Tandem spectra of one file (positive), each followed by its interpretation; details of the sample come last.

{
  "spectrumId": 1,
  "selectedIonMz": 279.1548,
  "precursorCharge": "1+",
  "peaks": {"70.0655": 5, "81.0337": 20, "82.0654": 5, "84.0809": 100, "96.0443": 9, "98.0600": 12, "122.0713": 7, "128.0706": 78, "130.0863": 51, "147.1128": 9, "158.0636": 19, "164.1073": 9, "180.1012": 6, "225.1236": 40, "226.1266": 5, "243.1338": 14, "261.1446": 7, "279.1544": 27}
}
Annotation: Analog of fructosyl-lysine (NC(CCCCNCC(=O)C(O)C(O)C(O)CO)C(=O)O); mass difference -30.0106, -CH2O. Ion C11H23N2O6+, neutral C11H22N2O6. Treat the relationship as a lead only. Elutes at 14 s.
Assigned peaks: 279.1544 C11H23N2O6+ (precursor); 261.1446 C11H21N2O5+ (loss of H2O); 243.1338 C11H19N2O4+ (loss of 2 H2O); 225.1236 C11H17N2O3+ (loss of 3 H2O); 180.1012 C10H14NO2+ (loss of CH9NO4); 164.1073 C10H14NO+; 147.1128 C6H15N2O2+; 130.0863 C6H12NO2+; 128.0706 C6H10NO2+; 98.0600 C5H8NO+; 96.0443 C5H6NO+; 84.0809 C5H10N+; 82.0654 C5H8N+; 81.0337 C5H5O+; 70.0655 C4H8N+

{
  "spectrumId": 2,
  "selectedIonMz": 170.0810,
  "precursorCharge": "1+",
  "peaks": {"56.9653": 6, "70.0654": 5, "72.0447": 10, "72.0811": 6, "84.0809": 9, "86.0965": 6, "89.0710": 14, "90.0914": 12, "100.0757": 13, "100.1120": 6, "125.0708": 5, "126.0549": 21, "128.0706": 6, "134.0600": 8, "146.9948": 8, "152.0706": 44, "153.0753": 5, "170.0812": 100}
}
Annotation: Ion formula C8H12NO3+; adduct and structure open. Elutes at 21 s.
Assigned peaks: 170.0812 C8H12NO3+ (precursor); 152.0706 C8H10NO2+ (loss of H2O); 134.0600 C8H8NO+ (loss of 2 H2O); 128.0706 C6H10NO2+ (loss of C2H2O); 126.0549 C6H8NO2+ (loss of C2H4O); 100.0757 C5H10NO+ (loss of C3H2O2); 86.0965 C5H12N+ (loss of C3O3); 84.0809 C5H10N+ (loss of C3H2O3); 72.0811 C4H10N+ (loss of C4H2O3); 72.0447 C3H6NO+ (loss of C5H6O2); 70.0654 C4H8N+

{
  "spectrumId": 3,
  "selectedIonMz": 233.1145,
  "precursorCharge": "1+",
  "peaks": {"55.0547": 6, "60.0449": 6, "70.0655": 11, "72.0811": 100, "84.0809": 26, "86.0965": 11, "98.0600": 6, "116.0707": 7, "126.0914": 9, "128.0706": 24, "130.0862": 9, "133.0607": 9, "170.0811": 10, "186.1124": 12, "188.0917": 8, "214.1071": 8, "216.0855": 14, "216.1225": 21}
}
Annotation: Likely formula C9H16N2O5 ([M+H]+, ion C9H17N2O5+). Elutes at 19 s.
Assigned peaks: 216.0855 C9H14NO5+ (loss of NH3); 188.0917 C8H14NO4+ (loss of CH3NO); 170.0811 C8H12NO3+ (loss of CH5NO2); 133.0607 C4H9N2O3+; 130.0862 C6H12NO2+; 128.0706 C6H10NO2+; 126.0914 C7H12NO+; 116.0707 C5H10NO2+; 98.0600 C5H8NO+; 86.0965 C5H12N+; 84.0809 C5H10N+; 72.0811 C4H10N+; 70.0655 C4H8N+; 60.0449 C2H6NO+; 55.0547 C4H7+

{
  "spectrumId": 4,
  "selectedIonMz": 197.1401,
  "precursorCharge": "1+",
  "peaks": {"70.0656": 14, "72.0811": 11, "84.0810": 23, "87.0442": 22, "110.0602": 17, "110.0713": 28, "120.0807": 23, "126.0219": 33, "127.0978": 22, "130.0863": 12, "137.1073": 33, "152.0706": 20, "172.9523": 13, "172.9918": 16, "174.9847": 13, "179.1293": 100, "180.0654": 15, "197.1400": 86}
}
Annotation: Ion formula C9H17N4O+; adduct and structure open. Elutes at 27 s.
Assigned peaks: 197.1400 C9H17N4O+ (precursor); 179.1293 C9H15N4+ (loss of H2O); 137.1073 C8H13N2+ (loss of CH4N2O); 127.0978 C5H11N4+ (loss of C4H6O); 120.0807 C8H10N+ (loss of CH7N3O); 110.0713 C5H8N3+ (loss of C4H9NO); 110.0602 C6H8NO+ (loss of C3H9N3); 84.0810 C5H10N+; 72.0811 C4H10N+; 70.0656 C4H8N+

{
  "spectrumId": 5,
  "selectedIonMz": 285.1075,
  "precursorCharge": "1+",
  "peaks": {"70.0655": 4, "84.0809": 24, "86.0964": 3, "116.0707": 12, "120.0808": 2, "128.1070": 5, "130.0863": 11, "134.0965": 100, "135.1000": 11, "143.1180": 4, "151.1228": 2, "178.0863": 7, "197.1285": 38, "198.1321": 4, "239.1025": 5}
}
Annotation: Formula C12H16N2O6 ([M+H]+), rings plus double bonds: 6. No structure assigned. Elutes at 98 s.
Assigned peaks: 239.1025 C11H15N2O4+ (loss of CH2O2); 197.1285 C10H17N2O2+ (loss of C2O4); 178.0863 C10H12NO2+; 134.0965 C9H12N+; 130.0863 C6H12NO2+; 128.1070 C7H14NO+; 116.0707 C5H10NO2+; 84.0809 C5H10N+

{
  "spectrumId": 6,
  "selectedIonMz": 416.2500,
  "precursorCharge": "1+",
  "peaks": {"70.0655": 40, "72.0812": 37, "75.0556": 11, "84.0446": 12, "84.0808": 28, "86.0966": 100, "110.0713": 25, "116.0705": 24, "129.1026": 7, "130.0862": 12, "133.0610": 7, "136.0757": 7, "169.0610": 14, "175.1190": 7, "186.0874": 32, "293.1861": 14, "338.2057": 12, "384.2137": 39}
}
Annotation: Likely formula C18H33N5O6 ([M+H]+, ion C18H34N5O6+). Elutes at 104 s.
Assigned peaks: 293.1861 C16H25N2O3+; 186.0874 C7H12N3O3+; 175.1190 C6H15N4O2+; 169.0610 C7H9N2O3+; 136.0757 C8H10NO+; 133.0610 C4H9N2O3+; 130.0862 C6H12NO2+; 129.1026 C6H13N2O+; 116.0705 C5H10NO2+; 110.0713 C5H8N3+; 86.0966 C5H12N+; 84.0808 C5H10N+; 84.0446 C4H6NO+; 75.0556 C2H7N2O+; 72.0812 C4H10N+; 70.0655 C4H8N+

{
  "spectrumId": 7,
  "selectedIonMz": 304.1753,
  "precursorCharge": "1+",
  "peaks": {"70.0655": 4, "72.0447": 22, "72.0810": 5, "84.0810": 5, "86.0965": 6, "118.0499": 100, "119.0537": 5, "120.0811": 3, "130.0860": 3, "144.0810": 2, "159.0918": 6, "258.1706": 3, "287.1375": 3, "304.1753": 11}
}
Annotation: Best ion formula, uncertain: C14H26NO6+. Elutes at 113 s.
Assigned peaks: 304.1753 C14H26NO6+ (precursor); 118.0499 C4H8NO3+; 86.0965 C5H12N+; 84.0810 C5H10N+; 72.0810 C4H10N+; 72.0447 C3H6NO+
Ranked candidates for C14H25NO6 [M+H]+: 23% CC(C)(C)OC(=O)CN(CC(=O)O)CC(=O)OC(C)(C)C; 77% something else

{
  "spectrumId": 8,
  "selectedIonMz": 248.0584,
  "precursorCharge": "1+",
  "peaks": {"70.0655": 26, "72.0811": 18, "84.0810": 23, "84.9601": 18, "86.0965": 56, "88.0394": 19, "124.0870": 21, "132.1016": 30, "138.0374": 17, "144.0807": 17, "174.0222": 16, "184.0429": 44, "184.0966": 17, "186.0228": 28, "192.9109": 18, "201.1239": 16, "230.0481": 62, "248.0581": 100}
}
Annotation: Likely formula C9H13NO5S ([M+H]+, ion C9H14NO5S+). Likely class: Carboxylic acids and derivatives. Elutes at 45 s.
Assigned peaks: 248.0581 C9H14NO5S+ (precursor); 230.0481 C9H12NO4S+ (loss of H2O); 186.0228 C7H8NO3S+ (loss of C2H6O2); 184.0966 C9H14NO3+ (loss of O2S); 184.0429 C8H10NO2S+ (loss of CH2O2 + H2O); 174.0222 C6H8NO3S+ (loss of C3H6O2); 138.0374 C7H8NS+; 132.1016 C6H14NO2+; 88.0394 C3H6NO2+; 86.0965 C5H12N+; 84.0810 C5H10N+; 72.0811 C4H10N+; 70.0655 C4H8N+

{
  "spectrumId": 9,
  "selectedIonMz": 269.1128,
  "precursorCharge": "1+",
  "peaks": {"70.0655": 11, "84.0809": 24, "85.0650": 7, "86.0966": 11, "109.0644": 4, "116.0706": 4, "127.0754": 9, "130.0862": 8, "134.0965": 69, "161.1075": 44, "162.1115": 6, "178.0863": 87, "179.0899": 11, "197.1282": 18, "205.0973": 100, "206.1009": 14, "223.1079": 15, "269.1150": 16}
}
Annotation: Likely formula C12H16N2O5 ([M+H]+, ion C12H17N2O5+). Likely class: Carboxylic acids and derivatives. Elutes at 100 s.
Assigned peaks: 269.1150 C12H17N2O5+ (precursor); 223.1079 C11H15N2O3+ (loss of CH2O2); 205.0973 C11H13N2O2+ (loss of CH2O2 + H2O); 197.1282 C10H17N2O2+ (loss of C2O3); 178.0863 C10H12NO2+ (loss of C2H5NO3); 161.1075 C10H13N2+; 134.0965 C9H12N+; 130.0862 C6H12NO2+; 127.0754 C7H11O2+; 116.0706 C5H10NO2+; 86.0966 C5H12N+; 85.0650 C5H9O+; 84.0809 C5H10N+; 70.0655 C4H8N+
Ranked candidates for C12H16N2O5 [M+H]+: 18% NC(CCCCn1c(C=O)ccc1C(=O)O)C(=O)O (in silico); 82% something else

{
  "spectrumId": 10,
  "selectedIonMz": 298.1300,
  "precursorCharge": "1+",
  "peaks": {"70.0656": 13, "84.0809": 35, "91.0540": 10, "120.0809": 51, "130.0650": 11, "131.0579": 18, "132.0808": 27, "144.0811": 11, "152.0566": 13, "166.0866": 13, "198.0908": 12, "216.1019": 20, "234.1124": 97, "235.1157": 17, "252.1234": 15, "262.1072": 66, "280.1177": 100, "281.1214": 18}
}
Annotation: Likely formula C14H19NO6 ([M+H]+, ion C14H20NO6+). Likely class: Carboxylic acids and derivatives. Elutes at 33 s.
Assigned peaks: 280.1177 C14H18NO5+ (loss of H2O); 262.1072 C14H16NO4+ (loss of 2 H2O); 252.1234 C13H18NO4+ (loss of CH2O2); 234.1124 C13H16NO3+ (loss of CH2O2 + H2O); 216.1019 C13H14NO2+ (loss of CH6O4); 198.0908 C13H12NO+; 166.0866 C9H12NO2+; 144.0811 C10H10N+; 132.0808 C9H10N+; 130.0650 C9H8N+; 120.0809 C8H10N+; 91.0540 C7H7+; 84.0809 C5H10N+; 70.0656 C4H8N+
Ranked candidates for C14H19NO6 [M+H]+: 24% O=C(O)C(Cc1ccccc1)NCC1(O)OCC(O)C1O; 19% O=C(O)C(Cc1ccccc1)NCC(=O)C(O)C(O)CO; 57% something else

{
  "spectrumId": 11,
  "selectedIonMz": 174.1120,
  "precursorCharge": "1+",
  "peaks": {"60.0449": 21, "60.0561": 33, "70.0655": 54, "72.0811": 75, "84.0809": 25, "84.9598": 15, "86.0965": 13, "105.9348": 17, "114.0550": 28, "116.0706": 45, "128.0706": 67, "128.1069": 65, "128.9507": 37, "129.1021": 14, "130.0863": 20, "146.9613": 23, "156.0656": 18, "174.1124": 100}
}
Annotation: Likely formula C8H15NO3 ([M+H]+, ion C8H16NO3+). Elutes at 21 s.
Assigned peaks: 174.1124 C8H16NO3+ (precursor); 130.0863 C6H12NO2+ (loss of C2H4O); 128.1069 C7H14NO+ (loss of CH2O2); 128.0706 C6H10NO2+ (loss of C2H6O); 116.0706 C5H10NO2+ (loss of C3H6O); 114.0550 C5H8NO2+ (loss of C3H8O); 86.0965 C5H12N+ (loss of C3H4O3); 84.0809 C5H10N+ (loss of C3H6O3); 72.0811 C4H10N+; 70.0655 C4H8N+; 60.0449 C2H6NO+

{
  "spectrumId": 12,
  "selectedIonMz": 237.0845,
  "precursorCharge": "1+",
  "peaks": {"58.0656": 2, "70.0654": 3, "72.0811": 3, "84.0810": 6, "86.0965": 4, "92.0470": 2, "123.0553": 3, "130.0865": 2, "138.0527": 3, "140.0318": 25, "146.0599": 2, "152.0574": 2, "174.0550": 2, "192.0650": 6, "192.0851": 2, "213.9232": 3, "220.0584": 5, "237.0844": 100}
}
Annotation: Likely formula C9H14N2O4 ([M+Na]+, ion C9H14N2NaO4+). Likely class: Carboxylic acids and derivatives. Elutes at 32 s.
Assigned peaks: 237.0844 C9H14N2NaO4+ (precursor); 220.0584 C9H11NNaO4+ (loss of NH3); 146.0599 C9H8NO+ (loss of H6NNaO3); 140.0318 C4H7NNaO3+ (loss of C5H7NO); 138.0527 C5H9NNaO2+ (loss of C4H5NO2); 130.0865 C6H12NO2+; 123.0553 C6H7N2O+; 92.0470 C4H7NNa+; 86.0965 C5H12N+; 84.0810 C5H10N+; 72.0811 C4H10N+; 70.0654 C4H8N+; 58.0656 C3H8N+
Ranked candidates for C9H14N2O4 [M+Na]+: 10% NC(=O)CCC(=O)N1CCCC1C(=O)O (in silico); 4% CC(NC=O)C(=O)N1CCCC1C(=O)O (in silico); 4% 1-(2-acetamidoacetyl)pyrrolidine-2-carboxylic acid, CC(=O)NCC(=O)N1CCCC1C(=O)O; 82% something else

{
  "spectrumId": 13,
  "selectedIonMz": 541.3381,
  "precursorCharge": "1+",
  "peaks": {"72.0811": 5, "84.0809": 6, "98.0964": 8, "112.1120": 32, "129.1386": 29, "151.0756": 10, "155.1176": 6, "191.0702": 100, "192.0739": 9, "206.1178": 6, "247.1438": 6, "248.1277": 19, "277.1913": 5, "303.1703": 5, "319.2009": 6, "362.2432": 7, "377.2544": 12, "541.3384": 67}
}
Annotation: Likely formula C30H44N4O5 ([M+H]+, ion C30H45N4O5+). Elutes at 122 s.
Assigned peaks: 541.3384 C30H45N4O5+ (precursor); 377.2544 C20H33N4O3+; 362.2432 C20H32N3O3+; 319.2009 C18H27N2O3+; 303.1703 C17H23N2O3+; 277.1913 C16H25N2O2+; 248.1277 C14H18NO3+; 247.1438 C14H19N2O2+; 206.1178 C12H16NO2+; 191.0702 C11H11O3+; 155.1176 C8H15N2O+; 151.0756 C9H11O2+; 129.1386 C7H17N2+; 112.1120 C7H14N+; 98.0964 C6H12N+; 84.0809 C5H10N+; 72.0811 C4H10N+

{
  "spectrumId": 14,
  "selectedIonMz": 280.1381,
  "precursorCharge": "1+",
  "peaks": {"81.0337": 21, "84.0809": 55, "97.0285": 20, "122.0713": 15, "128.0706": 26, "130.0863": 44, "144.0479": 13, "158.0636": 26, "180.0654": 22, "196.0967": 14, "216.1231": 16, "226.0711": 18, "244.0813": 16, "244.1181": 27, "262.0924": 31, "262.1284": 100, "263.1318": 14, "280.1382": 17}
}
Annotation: Likely formula C11H21NO7 ([M+H]+, ion C11H22NO7+). Likely class: Carboxylic acids and derivatives. Elutes at 18 s.
Assigned peaks: 280.1382 C11H22NO7+ (precursor); 262.1284 C11H20NO6+ (loss of H2O); 244.1181 C11H18NO5+ (loss of 2 H2O); 216.1231 C10H18NO4+ (loss of CH2O2 + H2O); 196.0967 C10H14NO3+ (loss of CH8O4); 180.0654 C9H10NO3+; 130.0863 C6H12NO2+; 128.0706 C6H10NO2+; 97.0285 C5H5O2+; 84.0809 C5H10N+; 81.0337 C5H5O+
Ranked candidates for C11H21NO7 [M+H]+: 14% CC(C)C(NCC(=O)C(O)C(O)C(O)CO)C(=O)O; 11% N-(1-Deoxy-1-fructosyl)valine, CC(C)C(NCC1(O)OC(CO)C(O)C1O)C(=O)O; 9% N-(1-deoxy-fructopyranos-1-yl)-valine betaine, CC(C)C(NCC1(O)OCC(O)C(O)C1O)C(=O)O; 66% something else

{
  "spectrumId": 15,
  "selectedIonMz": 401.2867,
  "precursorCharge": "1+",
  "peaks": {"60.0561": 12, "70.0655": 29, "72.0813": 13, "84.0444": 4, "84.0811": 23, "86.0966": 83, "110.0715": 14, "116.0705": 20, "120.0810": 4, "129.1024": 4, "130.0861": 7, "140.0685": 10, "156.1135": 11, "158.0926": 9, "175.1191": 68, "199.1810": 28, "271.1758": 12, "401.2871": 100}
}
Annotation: [M+H]+ of C18H36N6O4: isoleucylleucylarginine, CCC(C)C(N)C(=O)NC(CC(C)C)C(=O)NC(CCCN=C(N)N)C(=O)O, or an isomer much like it. Likely class: Polypeptides. Elutes at 31 s.
Assigned peaks: 401.2871 C18H37N6O4+ (precursor); 271.1758 C12H23N4O3+; 199.1810 C11H23N2O+; 175.1191 C6H15N4O2+; 158.0926 C6H12N3O2+; 156.1135 C7H14N3O+; 140.0685 C5H8N4O+•; 130.0861 C6H12NO2+; 129.1024 C6H13N2O+; 120.0810 C8H10N+; 116.0705 C5H10NO2+; 110.0715 C5H8N3+; 86.0966 C5H12N+; 84.0811 C5H10N+; 84.0444 C4H6NO+; 72.0813 C4H10N+; 70.0655 C4H8N+
Ranked candidates for C18H36N6O4 [M+H]+: 30% leucylleucylarginine, CC(C)CC(N)C(=O)NC(CC(C)C)C(=O)NC(CCCN=C(N)N)C(=O)O; 4% isoleucylleucylarginine, CCC(C)C(N)C(=O)NC(CC(C)C)C(=O)NC(CCCN=C(N)N)C(=O)O; 3% leucylisoleucylarginine, CCC(C)C(NC(=O)C(N)CC(C)C)C(=O)NC(CCCN=C(N)N)C(=O)O; 63% something else

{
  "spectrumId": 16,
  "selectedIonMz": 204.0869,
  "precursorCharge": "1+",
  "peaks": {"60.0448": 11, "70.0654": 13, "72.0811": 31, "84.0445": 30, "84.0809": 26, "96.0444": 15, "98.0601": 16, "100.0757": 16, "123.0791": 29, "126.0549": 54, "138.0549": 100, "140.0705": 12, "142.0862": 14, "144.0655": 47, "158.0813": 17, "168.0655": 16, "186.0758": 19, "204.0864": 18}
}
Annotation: Ion formula C8H14NO5+; adduct and structure open. Likely class: Organooxygen compounds. Possibly formed in the source. Elutes at 19 s.
Assigned peaks: 204.0864 C8H14NO5+ (precursor); 186.0758 C8H12NO4+ (loss of H2O); 168.0655 C8H10NO3+ (loss of 2 H2O); 158.0813 C7H12NO3+ (loss of CH2O2); 144.0655 C6H10NO3+ (loss of C2H4O2); 142.0862 C7H12NO2+ (loss of CH2O3); 140.0705 C7H10NO2+ (loss of CH2O2 + H2O); 138.0549 C7H8NO2+ (loss of CH6O3); 126.0549 C6H8NO2+ (loss of C2H6O3); 100.0757 C5H10NO+; 98.0601 C5H8NO+; 96.0444 C5H6NO+; 84.0809 C5H10N+; 84.0445 C4H6NO+; 72.0811 C4H10N+; 70.0654 C4H8N+; 60.0448 C2H6NO+

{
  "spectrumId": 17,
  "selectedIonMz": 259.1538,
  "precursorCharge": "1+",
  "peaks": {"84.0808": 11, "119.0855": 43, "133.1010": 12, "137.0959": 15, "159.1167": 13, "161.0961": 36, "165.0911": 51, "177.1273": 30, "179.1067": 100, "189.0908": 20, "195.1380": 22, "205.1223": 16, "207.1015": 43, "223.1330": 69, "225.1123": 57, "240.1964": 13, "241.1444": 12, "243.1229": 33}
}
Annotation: Formula only (level 4): C13H22O5, [M+H]+. Elutes at 135 s.
Assigned peaks: 243.1229 C12H19O5+ (loss of CH4); 241.1444 C13H21O4+ (loss of H2O); 225.1123 C12H17O4+ (loss of CH6O); 223.1330 C13H19O3+ (loss of 2 H2O); 207.1015 C12H15O3+ (loss of CH8O2); 205.1223 C13H17O2+ (loss of 3 H2O); 195.1380 C12H19O2+ (loss of CH2O2 + H2O); 189.0908 C12H13O2+ (loss of CH10O3); 179.1067 C11H15O2+ (loss of C2H8O3); 177.1273 C12H17O+ (loss of CH6O4); 165.0911 C10H13O2+ (loss of C3H10O3); 161.0961 C11H13O+ (loss of C2H10O4); 159.1167 C12H15+; 137.0959 C9H13O+; 133.1010 C10H13+; 119.0855 C9H11+

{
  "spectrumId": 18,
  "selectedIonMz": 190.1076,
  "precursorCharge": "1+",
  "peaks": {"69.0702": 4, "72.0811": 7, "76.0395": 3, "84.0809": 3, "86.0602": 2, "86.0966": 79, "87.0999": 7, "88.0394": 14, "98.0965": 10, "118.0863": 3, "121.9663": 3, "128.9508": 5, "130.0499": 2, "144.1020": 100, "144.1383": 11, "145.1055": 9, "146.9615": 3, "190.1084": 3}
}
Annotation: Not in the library, but it fragments like Gly-Ile (CCC(C)C(NC(=O)CN)C(=O)O) offset by +0.9840 = +O -HN. Likely C8H15NO4, observed as [M+H]+. The scaffold is a hypothesis. Elutes at 26 s.
Assigned peaks: 190.1084 C8H16NO4+ (precursor); 144.1020 C7H14NO2+ (loss of CH2O2); 130.0499 C5H8NO3+ (loss of C3H8O); 118.0863 C5H12NO2+ (loss of C3H4O2); 88.0394 C3H6NO2+; 86.0966 C5H12N+; 86.0602 C4H8NO+; 84.0809 C5H10N+; 76.0395 C2H6NO2+; 72.0811 C4H10N+; 69.0702 C5H9+

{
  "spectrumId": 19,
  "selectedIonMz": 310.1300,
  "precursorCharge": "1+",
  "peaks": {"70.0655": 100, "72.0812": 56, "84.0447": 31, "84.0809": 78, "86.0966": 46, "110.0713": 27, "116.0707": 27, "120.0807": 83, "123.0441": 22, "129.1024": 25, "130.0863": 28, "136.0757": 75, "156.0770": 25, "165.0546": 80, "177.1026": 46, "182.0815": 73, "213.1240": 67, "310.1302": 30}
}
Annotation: Ion formula C15H20NO6+; adduct and structure open. Likely class: Carboxylic acids and derivatives. Elutes at 35 s.
Assigned peaks: 310.1302 C15H20NO6+ (precursor); 182.0815 C9H12NO3+; 165.0546 C9H9O3+; 136.0757 C8H10NO+; 130.0863 C6H12NO2+; 123.0441 C7H7O2+; 120.0807 C8H10N+; 116.0707 C5H10NO2+; 86.0966 C5H12N+; 84.0809 C5H10N+; 84.0447 C4H6NO+; 72.0812 C4H10N+; 70.0655 C4H8N+

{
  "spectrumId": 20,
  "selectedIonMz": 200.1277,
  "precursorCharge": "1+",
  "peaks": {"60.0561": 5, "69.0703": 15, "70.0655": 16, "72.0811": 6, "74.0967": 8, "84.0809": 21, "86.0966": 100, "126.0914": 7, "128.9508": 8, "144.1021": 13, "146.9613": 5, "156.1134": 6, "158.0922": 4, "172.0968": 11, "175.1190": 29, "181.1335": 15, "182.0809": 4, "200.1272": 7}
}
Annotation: Ion formula C10H18NO3+; adduct and structure open. Possibly formed in the source. Elutes at 28 s.
Assigned peaks: 200.1272 C10H18NO3+ (precursor); 172.0968 C8H14NO3+ (loss of C2H4); 144.1021 C7H14NO2+ (loss of C3H4O); 126.0914 C7H12NO+ (loss of C3H6O2); 86.0966 C5H12N+; 84.0809 C5H10N+; 74.0967 C4H12N+; 72.0811 C4H10N+; 70.0655 C4H8N+; 69.0703 C5H9+

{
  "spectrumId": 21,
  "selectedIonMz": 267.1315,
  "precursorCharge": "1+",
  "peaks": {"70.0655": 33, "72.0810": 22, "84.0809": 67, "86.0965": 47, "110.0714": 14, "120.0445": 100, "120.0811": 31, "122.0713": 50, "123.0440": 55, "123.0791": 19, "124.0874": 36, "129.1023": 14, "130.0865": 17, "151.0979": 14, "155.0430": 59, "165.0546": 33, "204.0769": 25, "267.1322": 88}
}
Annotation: Ion formula C11H20N2NaO4+; adduct and structure open. Another ion of the same compound would help confirm this. Elutes at 35 s.
Assigned peaks: 267.1322 C11H20N2NaO4+ (precursor); 165.0546 C9H9O3+; 155.0430 C4H8N2NaO3+; 130.0865 C6H12NO2+; 129.1023 C6H13N2O+; 123.0791 C6H12NaO+; 123.0440 C7H7O2+; 120.0811 C8H10N+; 120.0445 C7H6NO+; 86.0965 C5H12N+; 84.0809 C5H10N+; 72.0810 C4H10N+; 70.0655 C4H8N+

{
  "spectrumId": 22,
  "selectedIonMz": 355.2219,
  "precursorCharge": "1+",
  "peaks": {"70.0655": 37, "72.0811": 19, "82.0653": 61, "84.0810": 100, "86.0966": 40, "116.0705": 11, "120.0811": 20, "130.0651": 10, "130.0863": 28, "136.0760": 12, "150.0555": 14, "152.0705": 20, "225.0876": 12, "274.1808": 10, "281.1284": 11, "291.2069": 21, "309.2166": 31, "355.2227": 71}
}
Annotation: Likely formula C18H30N2O5 ([M+H]+, ion C18H31N2O5+). Elutes at 126 s.
Assigned peaks: 355.2227 C18H31N2O5+ (precursor); 309.2166 C17H29N2O3+ (loss of CH2O2); 291.2069 C17H27N2O2+ (loss of CH2O2 + H2O); 274.1808 C17H24NO2+ (loss of CH7NO3); 225.0876 C10H13N2O4+; 152.0705 C8H10NO2+; 150.0555 C8H8NO2+; 136.0760 C8H10NO+; 130.0863 C6H12NO2+; 130.0651 C9H8N+; 120.0811 C8H10N+; 116.0705 C5H10NO2+; 86.0966 C5H12N+; 84.0810 C5H10N+; 82.0653 C5H8N+; 72.0811 C4H10N+; 70.0655 C4H8N+

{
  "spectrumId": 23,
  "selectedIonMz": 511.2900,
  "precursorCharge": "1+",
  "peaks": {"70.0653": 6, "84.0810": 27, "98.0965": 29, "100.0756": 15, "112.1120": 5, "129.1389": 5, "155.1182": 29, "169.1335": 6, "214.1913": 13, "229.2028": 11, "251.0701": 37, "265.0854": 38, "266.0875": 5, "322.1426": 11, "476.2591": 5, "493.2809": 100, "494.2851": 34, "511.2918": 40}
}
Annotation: Likely formula C28H38N4O5 ([M+H]+, ion C28H39N4O5+). Elutes at 34 s.
Assigned peaks: 511.2918 C28H39N4O5+ (precursor); 493.2809 C28H37N4O4+ (loss of H2O); 265.0854 C17H13O3+; 251.0701 C16H11O3+; 229.2028 C11H25N4O+; 214.1913 C11H24N3O+; 169.1335 C9H17N2O+; 155.1182 C8H15N2O+; 129.1389 C7H17N2+; 112.1120 C7H14N+; 100.0756 C5H10NO+; 98.0965 C6H12N+; 84.0810 C5H10N+; 70.0653 C4H8N+

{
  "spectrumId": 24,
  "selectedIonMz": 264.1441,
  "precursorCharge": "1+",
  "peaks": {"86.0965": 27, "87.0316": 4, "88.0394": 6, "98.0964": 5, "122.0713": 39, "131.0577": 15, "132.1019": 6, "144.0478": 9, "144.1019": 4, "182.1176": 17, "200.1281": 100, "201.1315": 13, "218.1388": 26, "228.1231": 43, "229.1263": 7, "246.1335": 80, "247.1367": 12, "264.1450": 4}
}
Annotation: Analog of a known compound (CC(C)CC(NC(C=O)C(O)C(O)C(O)CO)C(=O)O); mass difference -30.0106, -CH2O. That gives C11H21NO6 ([M+H]+). Treat the relationship as a lead only. Elutes at 24 s.
Assigned peaks: 264.1450 C11H22NO6+ (precursor); 246.1335 C11H20NO5+ (loss of H2O); 228.1231 C11H18NO4+ (loss of 2 H2O); 218.1388 C10H20NO4+ (loss of CH2O2); 200.1281 C10H18NO3+ (loss of CH2O2 + H2O); 182.1176 C10H16NO2+ (loss of CH6O4); 144.1019 C7H14NO2+; 132.1019 C6H14NO2+; 98.0964 C6H12N+; 88.0394 C3H6NO2+; 86.0965 C5H12N+

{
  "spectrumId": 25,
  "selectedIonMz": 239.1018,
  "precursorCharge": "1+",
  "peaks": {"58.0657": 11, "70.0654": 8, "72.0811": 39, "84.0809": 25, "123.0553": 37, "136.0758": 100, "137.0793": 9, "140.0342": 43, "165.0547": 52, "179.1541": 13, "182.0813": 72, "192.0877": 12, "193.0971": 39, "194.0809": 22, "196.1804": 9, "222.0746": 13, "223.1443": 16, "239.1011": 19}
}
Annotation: [M+H]+ of C11H14N2O4. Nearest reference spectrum Gly-Tyr, C(N)C(=O)NC(Cc1ccc(O)cc1)C(=O)O; the fit is partial, so an isomer is as likely. (Carboxylic acids and derivatives). Elutes at 30 s.
Assigned peaks: 239.1011 C11H15N2O4+ (precursor); 194.0809 C10H12NO3+ (loss of CH3NO); 193.0971 C10H13N2O2+ (loss of CH2O2); 182.0813 C9H12NO3+ (loss of C2H3NO); 165.0547 C9H9O3+ (loss of C2H6N2O); 140.0342 C6H6NO3+ (loss of C5H9NO); 136.0758 C8H10NO+; 123.0553 C6H7N2O+; 84.0809 C5H10N+; 72.0811 C4H10N+; 70.0654 C4H8N+

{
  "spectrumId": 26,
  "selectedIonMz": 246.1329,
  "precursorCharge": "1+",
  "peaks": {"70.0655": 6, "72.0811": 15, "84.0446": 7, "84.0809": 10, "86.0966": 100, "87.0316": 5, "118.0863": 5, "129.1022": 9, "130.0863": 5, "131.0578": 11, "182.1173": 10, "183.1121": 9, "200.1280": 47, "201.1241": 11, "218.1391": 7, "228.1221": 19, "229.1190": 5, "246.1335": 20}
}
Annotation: Ion formula C11H20NO5+; adduct and structure open. Likely class: Carboxylic acids and derivatives. Elutes at 25 s.
Assigned peaks: 246.1335 C11H20NO5+ (precursor); 228.1221 C11H18NO4+ (loss of H2O); 218.1391 C10H20NO4+ (loss of CO); 200.1280 C10H18NO3+ (loss of CH2O2); 182.1173 C10H16NO2+ (loss of CH2O2 + H2O); 130.0863 C6H12NO2+; 118.0863 C5H12NO2+; 86.0966 C5H12N+; 84.0809 C5H10N+; 84.0446 C4H6NO+; 72.0811 C4H10N+; 70.0655 C4H8N+

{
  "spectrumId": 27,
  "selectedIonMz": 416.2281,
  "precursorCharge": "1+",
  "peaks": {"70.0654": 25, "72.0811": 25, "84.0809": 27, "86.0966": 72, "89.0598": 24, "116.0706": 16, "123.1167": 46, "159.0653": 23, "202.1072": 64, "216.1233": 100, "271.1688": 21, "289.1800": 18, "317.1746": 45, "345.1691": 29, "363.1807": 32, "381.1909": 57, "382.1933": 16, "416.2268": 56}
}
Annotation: Ion formula C20H34NO8+; adduct and structure open. Elutes at 128 s.
Assigned peaks: 416.2268 C20H34NO8+ (precursor); 381.1909 C20H29O7+ (loss of H2O + NH3); 363.1807 C20H27O6+ (loss of 2 H2O + NH3); 345.1691 C20H25O5+ (loss of H9NO3); 317.1746 C19H25O4+ (loss of CH9NO4); 289.1800 C18H25O3+; 271.1688 C18H23O2+; 216.1233 C10H18NO4+; 202.1072 C9H16NO4+; 159.0653 C7H11O4+; 123.1167 C9H15+; 89.0598 C4H9O2+

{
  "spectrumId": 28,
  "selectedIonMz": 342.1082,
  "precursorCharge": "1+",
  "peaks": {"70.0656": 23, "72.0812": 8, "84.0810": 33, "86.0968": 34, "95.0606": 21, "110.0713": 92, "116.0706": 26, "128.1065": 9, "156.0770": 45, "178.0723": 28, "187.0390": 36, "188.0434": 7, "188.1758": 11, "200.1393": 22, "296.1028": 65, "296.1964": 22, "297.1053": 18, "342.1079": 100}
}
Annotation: Likely formula C17H15N3O5 ([M+H]+, ion C17H16N3O5+). Elutes at 87 s.
Assigned peaks: 342.1079 C17H16N3O5+ (precursor); 296.1028 C16H14N3O3+ (loss of CH2O2); 187.0390 C11H7O3+; 156.0770 C6H10N3O2+; 116.0706 C5H10NO2+; 110.0713 C5H8N3+; 95.0606 C5H7N2+; 84.0810 C5H10N+; 70.0656 C4H8N+

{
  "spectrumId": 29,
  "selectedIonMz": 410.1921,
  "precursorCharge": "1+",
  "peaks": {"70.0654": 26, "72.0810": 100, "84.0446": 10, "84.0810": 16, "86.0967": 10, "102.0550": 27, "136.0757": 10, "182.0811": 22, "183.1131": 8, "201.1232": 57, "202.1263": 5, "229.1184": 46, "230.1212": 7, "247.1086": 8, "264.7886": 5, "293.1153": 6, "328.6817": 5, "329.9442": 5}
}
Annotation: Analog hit: Glu-Val-Phe | CC(C)C(NC(=O)C(N)CCC(=O)O)C(=O)NC(Cc1ccccc1)C(=O)O | [M+H]+ | delta +15.9949 | +O. Likely C19H27N3O7, observed as [M+H]+. The scaffold is a hypothesis. Elutes at 83 s.
Assigned peaks: 229.1184 C10H17N2O4+; 201.1232 C9H17N2O3+; 183.1131 C9H15N2O2+; 182.0811 C9H12NO3+; 136.0757 C8H10NO+; 102.0550 C4H8NO2+; 86.0967 C5H12N+; 84.0810 C5H10N+; 84.0446 C4H6NO+; 72.0810 C4H10N+; 70.0654 C4H8N+

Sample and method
Source: Mus musculus
Mass spectrometer: Q Exactive
Preparation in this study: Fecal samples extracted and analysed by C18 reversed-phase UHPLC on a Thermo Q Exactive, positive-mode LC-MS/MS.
Strain: C57BL/6N
Latitude and longitude as deposited: 42.06 N, 87.67 W
Treatment: sleep disruption
Medium: regular chow diet
Material: feces
Method: C18 RP UHPLC, Q Exactive, positive mode
Time: day 4 of sleep disruption
Dataset: ONR MouseStudy
MassIVE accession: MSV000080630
